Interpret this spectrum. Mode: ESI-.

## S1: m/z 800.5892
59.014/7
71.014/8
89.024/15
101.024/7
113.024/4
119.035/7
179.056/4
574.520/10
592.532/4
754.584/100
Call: The ion is C44H82NO11-.
Assigned peaks: 59.014 C2H3O2-; 71.014 C3H3O2-; 89.024 C3H5O3-; 101.024 C4H5O3-; 119.035 C4H7O4-; 179.056 C6H11O6-; 574.520 C37H68NO3-; 754.584 C43H80NO9- loss of CH2O2
